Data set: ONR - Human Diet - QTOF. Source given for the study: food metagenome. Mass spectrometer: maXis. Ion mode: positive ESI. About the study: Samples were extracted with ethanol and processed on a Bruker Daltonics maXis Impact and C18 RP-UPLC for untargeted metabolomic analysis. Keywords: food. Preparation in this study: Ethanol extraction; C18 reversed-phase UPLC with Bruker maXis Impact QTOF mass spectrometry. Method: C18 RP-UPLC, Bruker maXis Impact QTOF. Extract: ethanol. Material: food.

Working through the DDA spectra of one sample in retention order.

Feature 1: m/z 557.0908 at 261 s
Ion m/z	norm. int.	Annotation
167.033	74
179.071	62	C10H11O3+
220.062	46
227.054	114	C8H12NaO6+
271.040	121
278.979	59
279.064	47	C15H12NaO4+
283.059	54	C14H12NaO5+
287.051	56
303.012	62	C12H8NaO8+
308.030	436	C15H9NaO6+•
309.037	568	C15H10NaO6+
310.046	81	C15H11NaO6+•
311.055	62	C17H11O6+
453.011	135
471.092	276	C23H19O11+ (CH3NaO3 lost)
513.100	391	C23H22NaO12+ (CO2 lost)
514.099	90
557.091	999	C24H22NaO14+ (precursor)
Result: Ion C24H22NaO14+, likely [M+Na]+ of C24H22O14; structure open. Likely class: Flavonoids. Confidence 0.95.
Structure candidates for C24H22O14 [M+Na]+, most likely first: UNII-Y21Y84KXUM, O=C(O)CC(=O)OCC1OC(Oc2c(-c3ccc(O)cc3)oc3cc(O)cc(O)c3c2=O)C(O)C(O)C1O, p=0.49 | O=C(O)CC(=O)OC1C(O)C(CO)OC(Oc2c(-c3ccc(O)cc3)oc3cc(O)cc(O)c3c2=O)C1O, p=0.13 | O=C(O)CC(=O)OC1C(CO)OC(Oc2c(-c3ccc(O)cc3)oc3cc(O)cc(O)c3c2=O)C(O)C1O, p=0.11 | none of these, p=0.27

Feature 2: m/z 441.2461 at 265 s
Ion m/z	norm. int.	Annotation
201.037	226	C6H10NaO6+
202.041	21
203.053	346	C6H12NaO6+
204.055	31
219.048	11
233.078	41
261.182	130	C15H26NaO2+ (C6H12O6 lost)
262.188	19
263.198	204	C15H28NaO2+ (C6H10O6 lost)
264.201	36
277.145	13
279.192	17
295.158	11
439.225	16
441.246	999	C21H38NaO8+ (precursor)
Result: Ion C21H38NaO8+, likely [M+Na]+ of C21H38O8; structure open. Confidence 0.96.

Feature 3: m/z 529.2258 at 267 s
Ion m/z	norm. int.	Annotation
203.053	62	C6H12NaO6+
227.052	160	C8H12NaO6+
228.056	55
303.046	46
317.083	99
324.025	488
325.029	421
333.081	999	C11H18NaO10+ (C12H20O2 lost)
334.088	152
335.095	833	C11H20NaO10+ (C12H18O2 lost)
336.106	75
469.209	174
470.205	55
529.225	978	C23H38NaO12+ (precursor)
Result: Ion C23H38NaO12+, likely [M+Na]+ of C23H38O12; structure open. Confidence 0.93.

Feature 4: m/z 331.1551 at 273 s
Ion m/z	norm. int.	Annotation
91.055	118
119.049	188	C8H7O+
129.070	256	C10H9+
137.060	999	C8H9O2+ (C11H14O3 lost)
151.075	621	C9H11O2+ (C10H12O3 lost)
157.065	169	C11H9O+ (C8H14O4 lost)
161.058	179
163.076	151	C10H11O2+ (C9H12O3 lost)
167.086	241	C13H11+ (C6H12O5 lost)
189.092	295	C12H13O2+ (C7H10O3 lost)
193.101	360	C15H13+ (C4H10O5 lost)
195.080	433	C14H11O+ (C5H12O4 lost)
197.060	115	C13H9O2+ (C6H14O3 lost)
210.067	134	C14H10O2+•
221.061	152
221.096	231	C16H13O+ (C3H10O4 lost)
223.076	299
224.084	134	C15H12O2+•
225.090	354	C15H13O2+ (C4H10O3 lost)
227.106	497
240.080	118
253.087	345	C16H13O3+ (C3H10O2 lost)
253.122	314	C17H17O2+ (C2H6O3 lost)
255.103	287
267.101	230	C17H15O3+ (C2H8O2 lost)
269.079	171
272.107	142
285.113	233	C17H17O4+ (C2H6O lost)
Result: Ion C19H23O5+, likely [M+H]+ of C19H22O5; structure open. Confidence 0.98.

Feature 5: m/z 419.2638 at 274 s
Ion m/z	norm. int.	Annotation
79.054	41	C6H7+
81.071	221	C6H9+
93.071	65	C7H9+
95.087	68
105.071	51	C8H9+
107.086	221	C8H11+
109.102	99	C8H13+
119.087	140	C9H11+
121.100	71
123.117	87	C9H15+
125.096	56	C8H13O+
127.110	102
133.101	174	C10H13+
134.103	38
135.117	999	C10H15+
136.119	88
137.132	38
143.107	140	C8H15O2+
147.117	183	C11H15+
153.129	56
161.133	82	C12H17+
203.180	387	C15H23+
204.182	92
221.191	220	C15H25O+ (C6H14O7 lost)
222.194	51
Result: Ion C21H39O8+, likely [M+H]+ of C21H38O8; structure open. Confidence 0.95.

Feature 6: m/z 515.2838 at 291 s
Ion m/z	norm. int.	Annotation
109.102	52	C8H13+
235.128	37
271.063	62
353.230	999	C18H34NaO5+ (C6H10O5 lost)
354.235	153
513.266	33
515.280	267	C24H44NaO10+ (precursor)
Result: Ion C24H44NaO10+, likely [M+Na]+ of C24H44O10; structure open. Confidence 0.96.

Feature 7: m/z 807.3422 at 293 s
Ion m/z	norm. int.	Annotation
204.066	113	C11H10NO3+
325.116	139	C15H19NO7+•
337.118	296	C19H17N2O4+
338.125	85
357.143	116	C16H23NO8+•
448.183	174	C19H30NO11+
449.188	111
450.201	102	C22H30N2O8+•
460.186	130	C26H26N3O5+
478.200	78
487.177	128	C29H27O7+
490.195	280	C24H30N2O9+•
491.199	245	C19H31N4O11+
492.208	149	C21H34NO12+
493.214	81
522.226	155
523.228	75
613.267	999
614.264	286	C38H36N3O5+ (C3H15NO8 lost)
615.269	67
645.286	140	C39H39N3O6+•
652.252	285	C33H38N3O11+ (C8H13NO2 lost)
653.257	191	C33H39N3O11+•
654.263	123
684.270	100	C38H40N2O10+•
775.321	475	C40H47N4O12+ (CH4O lost)
776.322	201
807.345	145	C41H51N4O13+ (precursor)
Result: Ion C41H51N4O13+, likely [M+H]+ of C41H50N4O13; structure open. Confidence 0.92.
Structure candidates for C41H50N4O13 [M+H]+, most likely first: C=CC1=C(C)C(Cc2[nH]c(C3c4[nH]c(Cc5[nH]c(C=O)c(C)c5CCOC5OC(CO)C(O)C(O)C5O)c(C)c4C(=O)C3C(=O)OC)c(CCC(=O)O)c2C)NC1=O, p=0.50 | none of these, p=0.50

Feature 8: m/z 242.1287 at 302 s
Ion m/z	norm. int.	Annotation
91.055	51	C7H7+ (C7H9N3O lost)
92.049	62	C6H6N+ (C8H10N2O lost)
93.059	75
108.081	202	C7H10N+ (C7H6N2O lost)
118.051	39
133.078	72
134.071	111	C7H8N3+ (C7H8O lost)
135.054	72
148.087	222	C8H10N3+ (C6H6O lost)
149.090	43
151.088	24	C8H11N2O+ (C6H5N lost)
160.081	24
161.074	24
175.087	30	C10H11N2O+ (C4H5N lost)
185.073	64
201.103	40	C12H13N2O+ (C2H3N lost)
214.134	97	C13H16N3+ (CO lost)
225.101	48
226.101	35
242.129	999	C14H16N3O+ (precursor)
Result: Ion C14H16N3O+, likely [M+H]+ of C14H15N3O; structure open. Confidence 0.99.
Structure candidates for C14H15N3O [M+H]+, most likely first: Cyprodinil-TP-CGA-275535, Cc1cc(C2CC2)nc(Nc2cccc(O)c2)n1, p=0.29 | 4-[(4-cyclopropyl-6-methylpyrimidin-2-yl)amino]phenol, Cc1cc(C2CC2)nc(Nc2ccc(O)cc2)n1, p=0.23 | none of these, p=0.48

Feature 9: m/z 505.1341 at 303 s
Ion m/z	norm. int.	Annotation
131.049	49	C9H7O+
153.018	479	C7H5O4+
154.023	37
219.138	32
257.081	999	C15H13O4+
258.085	175
Result: Ion formula C24H25O12+; adduct and structure open. Confidence 1.00.

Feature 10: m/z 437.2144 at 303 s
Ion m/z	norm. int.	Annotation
185.042	53	C6H10NaO5+
257.149	33
275.163	999	C15H24NaO3+ (C6H10O5 lost)
276.167	195
437.216	112	C21H34NaO8+ (precursor)
Result: Ion C21H34NaO8+, likely [M+Na]+ of C21H34O8; structure open. Confidence 0.97.

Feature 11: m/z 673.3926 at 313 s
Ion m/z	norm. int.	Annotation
185.041	34
467.334	5
511.340	137	C30H48NaO5+ (C6H10O5 lost)
512.342	36
513.340	5
673.392	999	C36H58NaO10+ (precursor)
Result: Ion C36H58NaO10+, likely [M+Na]+ of C36H58O10; structure open. Confidence 0.98.
Structure candidates for C36H58O10 [M+Na]+, most likely first: Pedunculoside, CC1CCC2(C(=O)OC3OC(CO)C(O)C(O)C3O)CCC3(C)C(=CCC4C5(C)CCC(O)C(C)(CO)C5CCC43C)C2C1(C)O, p=0.07 | CC1C(CO)CCC2(C(=O)OC3OC(CO)C(O)C(O)C3O)CCC3(C)C(=CCC4C5(C)CC(O)C(O)C(C)(C)C5CCC43C)C12, p=0.04 | Rosamultin, CC1CCC2(C(=O)OC3OC(CO)C(O)C(O)C3O)CCC3(C)C(=CCC4C5(C)CC(O)C(O)C(C)(C)C5CCC43C)C2C1(C)O, p=0.03 | none of these, p=0.86

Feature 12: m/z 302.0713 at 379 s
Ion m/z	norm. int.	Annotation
97.101	999	C7H13+
98.105	46
142.006	129	C6H5ClNO+ (C8H13ClO lost)
143.013	144
144.005	32
145.010	93
177.982	84	C6H6Cl2NO+ (C8H12O lost)
302.071	652	C14H18Cl2NO2+ (precursor)
Result: Level 2: Fenhexamid | C14H17Cl2NO2 | [M+H]+ | CC1(C(=O)Nc2ccc(O)c(Cl)c2Cl)CCCCC1
